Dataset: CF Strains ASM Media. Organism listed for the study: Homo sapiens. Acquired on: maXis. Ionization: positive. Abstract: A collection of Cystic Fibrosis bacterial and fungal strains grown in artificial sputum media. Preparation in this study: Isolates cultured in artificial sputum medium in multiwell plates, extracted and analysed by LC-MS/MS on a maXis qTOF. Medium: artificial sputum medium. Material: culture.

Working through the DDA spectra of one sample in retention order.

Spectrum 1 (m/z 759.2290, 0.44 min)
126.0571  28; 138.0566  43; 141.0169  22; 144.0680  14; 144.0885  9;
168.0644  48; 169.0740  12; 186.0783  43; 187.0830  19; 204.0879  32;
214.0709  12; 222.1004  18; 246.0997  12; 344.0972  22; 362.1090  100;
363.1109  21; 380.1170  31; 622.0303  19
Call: Ion formula C28H43N2O22+; adduct and structure open. Class: Organooxygen compounds.
Peak assignments: 380.1170 C14H22NO11+; 362.1090 C14H20NO10+; 344.0972 C14H18NO9+; 214.0709 C9H12NO5+; 204.0879 C8H14NO5+; 168.0644 C8H10NO3+

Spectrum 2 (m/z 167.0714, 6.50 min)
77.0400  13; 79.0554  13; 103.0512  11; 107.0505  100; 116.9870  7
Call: Ion C9H11O3+, likely [M+H]+ of C9H10O3; structure open.
Structure candidates for C9H10O3 [M+H]+, most likely first: 9% 3-phenyllactic acid, O=C(O)C(O)Cc1ccccc1; 3% (benzyloxy)acetic acid, O=C(O)COCc1ccccc1; 88% none of these
Peak assignments: 107.0505 C7H7O+ (loss of C2H4O2); 79.0554 C6H7+ (loss of C3H4O3); 77.0400 C6H5+ (loss of C3H6O3)

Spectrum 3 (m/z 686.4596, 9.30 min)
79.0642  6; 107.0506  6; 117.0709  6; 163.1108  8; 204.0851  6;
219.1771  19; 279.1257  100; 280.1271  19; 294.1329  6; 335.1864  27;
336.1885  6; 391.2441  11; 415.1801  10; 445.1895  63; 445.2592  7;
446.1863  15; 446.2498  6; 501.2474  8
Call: Ion formula C40H64NO8+; adduct and structure open. Class: Benzene and substituted derivatives.
Peak assignments: 501.2474 C28H37O8+ (loss of C12H27N); 445.2592 C26H37O6+; 445.1895 C24H29O8+; 335.1864 C19H27O5+; 294.1329 C15H20NO5+; 204.0851 C8H14NO5+; 163.1108 C11H15O+; 117.0709 C9H9+; 107.0506 C7H7O+

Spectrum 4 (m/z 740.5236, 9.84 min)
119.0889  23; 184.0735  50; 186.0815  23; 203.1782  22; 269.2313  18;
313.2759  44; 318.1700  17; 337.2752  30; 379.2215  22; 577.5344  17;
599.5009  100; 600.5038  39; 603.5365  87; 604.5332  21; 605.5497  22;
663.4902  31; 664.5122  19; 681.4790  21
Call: Ion formula C41H75NO8P+; adduct and structure open. Class: Glycerophospholipids.
Peak assignments: 605.5497 C39H73O4+ (loss of C2H2NO4P); 604.5332 C38H70NO4+ (loss of C3H5O4P); 603.5365 C39H71O4+ (loss of C2H4NO4P); 599.5009 C39H67O4+ (loss of C2H8NO4P); 337.2752 C21H37O3+; 203.1782 C15H23+; 184.0735 C5H15NO4P+
